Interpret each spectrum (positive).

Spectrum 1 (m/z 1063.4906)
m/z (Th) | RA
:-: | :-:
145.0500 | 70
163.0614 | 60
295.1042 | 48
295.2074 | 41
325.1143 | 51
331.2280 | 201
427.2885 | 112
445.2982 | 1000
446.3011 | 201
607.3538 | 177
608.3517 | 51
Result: C50H79O24+; most likely C50H78O24 as [M+H]+. No structure assigned. Likely class: Steroids and steroid derivatives. Estimated probability 0.95. Elutes at 174 s.
Structure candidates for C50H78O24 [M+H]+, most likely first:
CC1CCC2(OC1)OC1CC3C4CCC5CC(OC6OC(CO)C(OC7OC(CO)C(O)C(OC8OCC(O)C(O)C8O)C7OC7OC(CO)C(O)C(O)C7O)C(O)C6O)C(O)CC5(C)C4=CC(=O)C3(C)C1C2C, p=0.30
other, p=0.70

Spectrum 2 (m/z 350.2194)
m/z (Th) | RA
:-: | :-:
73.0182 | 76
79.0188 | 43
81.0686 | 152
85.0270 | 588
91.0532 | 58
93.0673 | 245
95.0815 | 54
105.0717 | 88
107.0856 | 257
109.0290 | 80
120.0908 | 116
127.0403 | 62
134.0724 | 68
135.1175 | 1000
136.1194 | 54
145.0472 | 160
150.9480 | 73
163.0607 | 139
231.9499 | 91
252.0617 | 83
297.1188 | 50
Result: C16H32NO7+; most likely C16H28O7 as [M+NH4]+. No structure assigned. Estimated probability 0.93. Elutes at 138 s.
Structure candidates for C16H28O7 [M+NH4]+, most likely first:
CC(C)C1(OC2OC(CO)C(O)C(O)C2O)CC=C(CO)CC1, p=0.05
CC(C)=CCC(O)C(C)=CCOC1OC(CO)C(O)C(O)C1O, p=0.05
other, p=0.90

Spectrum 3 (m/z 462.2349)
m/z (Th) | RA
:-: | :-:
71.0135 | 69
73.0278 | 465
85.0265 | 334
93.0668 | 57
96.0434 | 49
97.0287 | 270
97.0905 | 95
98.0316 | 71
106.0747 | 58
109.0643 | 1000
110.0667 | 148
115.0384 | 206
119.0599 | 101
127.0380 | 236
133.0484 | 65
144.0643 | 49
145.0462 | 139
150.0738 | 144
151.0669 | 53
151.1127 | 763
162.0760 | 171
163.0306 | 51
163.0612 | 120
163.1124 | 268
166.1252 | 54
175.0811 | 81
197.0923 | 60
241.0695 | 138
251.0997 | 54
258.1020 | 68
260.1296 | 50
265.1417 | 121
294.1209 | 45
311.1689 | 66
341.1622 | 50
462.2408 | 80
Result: C21H36NO10+; most likely C21H32O10 as [M+NH4]+. No structure assigned. Estimated probability 0.92. Elutes at 148 s.
Structure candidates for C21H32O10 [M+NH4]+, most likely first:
Cc1ccc(C(C)C)cc1OC1OC(COC2OCC(O)C(O)C2O)C(O)C(O)C1O (in silico), p=0.05
Cc1ccc(C(C)C)c(OC2OC(COC3OCC(O)C(O)C3O)C(O)C(O)C2O)c1 (in silico), p=0.05
other, p=0.90

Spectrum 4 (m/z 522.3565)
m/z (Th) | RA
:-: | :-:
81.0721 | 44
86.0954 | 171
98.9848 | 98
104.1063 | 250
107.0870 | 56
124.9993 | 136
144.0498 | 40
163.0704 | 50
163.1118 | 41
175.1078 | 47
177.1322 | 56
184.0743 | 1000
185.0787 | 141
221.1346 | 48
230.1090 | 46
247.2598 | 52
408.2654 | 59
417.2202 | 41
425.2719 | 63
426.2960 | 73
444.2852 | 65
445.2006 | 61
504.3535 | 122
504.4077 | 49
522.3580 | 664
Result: Composition C26H53NO7P+; not identified further. Estimated probability 0.98. Elutes at 234 s.

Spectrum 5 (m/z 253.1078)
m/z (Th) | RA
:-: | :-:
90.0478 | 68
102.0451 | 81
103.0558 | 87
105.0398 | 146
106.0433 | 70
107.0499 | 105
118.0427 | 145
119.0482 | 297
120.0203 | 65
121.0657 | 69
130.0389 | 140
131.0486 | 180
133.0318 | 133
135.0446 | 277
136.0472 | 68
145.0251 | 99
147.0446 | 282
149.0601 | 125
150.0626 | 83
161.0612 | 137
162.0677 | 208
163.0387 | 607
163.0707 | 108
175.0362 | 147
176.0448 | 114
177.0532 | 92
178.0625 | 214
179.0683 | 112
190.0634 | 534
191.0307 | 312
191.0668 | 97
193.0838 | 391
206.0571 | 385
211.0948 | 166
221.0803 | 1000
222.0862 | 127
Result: [M+H]+ of C13H16O5: Methyl 3,4,5-trimethoxycinnamate, COC(=O)C=Cc1cc(OC)c(OC)c(OC)c1. Likely class: Cinnamic acids and derivatives. Estimated probability 1.00. Elutes at 186 s.
Structure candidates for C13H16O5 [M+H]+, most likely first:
Methyl 3,4,5-trimethoxycinnamate, COC(=O)C=Cc1cc(OC)c(OC)c(OC)c1, p=1.00
other, p=0.00

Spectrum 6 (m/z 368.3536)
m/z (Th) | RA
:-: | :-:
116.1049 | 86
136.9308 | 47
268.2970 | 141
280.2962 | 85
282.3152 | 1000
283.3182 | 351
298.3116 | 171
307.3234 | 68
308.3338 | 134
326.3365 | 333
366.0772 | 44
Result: Composition C23H46NO2+; not identified further. Estimated probability 0.99. Elutes at 346 s.

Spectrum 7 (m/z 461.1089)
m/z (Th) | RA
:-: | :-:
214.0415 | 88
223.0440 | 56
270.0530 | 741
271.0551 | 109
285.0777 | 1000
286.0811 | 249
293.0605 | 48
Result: C22H21O11+; most likely C22H20O11 as [M+H]+. No structure assigned. Estimated probability 0.93. Elutes at 158 s.

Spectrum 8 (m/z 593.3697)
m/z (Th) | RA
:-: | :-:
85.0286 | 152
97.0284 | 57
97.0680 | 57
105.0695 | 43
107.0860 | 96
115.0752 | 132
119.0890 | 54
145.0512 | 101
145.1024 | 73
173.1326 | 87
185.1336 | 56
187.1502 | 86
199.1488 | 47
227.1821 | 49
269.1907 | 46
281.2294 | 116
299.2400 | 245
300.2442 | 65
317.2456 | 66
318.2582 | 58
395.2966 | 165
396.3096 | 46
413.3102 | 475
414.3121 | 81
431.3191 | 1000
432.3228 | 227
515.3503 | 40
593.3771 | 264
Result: C33H53O9+; most likely C33H52O9 as [M+H]+. No structure assigned. Estimated probability 0.93. Elutes at 155 s.

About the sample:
MS platform: Maxis II HD Bruker q-TOF
Run details: material: 3-hydroxy-2-methylpyran-4-one; run type: standard
Data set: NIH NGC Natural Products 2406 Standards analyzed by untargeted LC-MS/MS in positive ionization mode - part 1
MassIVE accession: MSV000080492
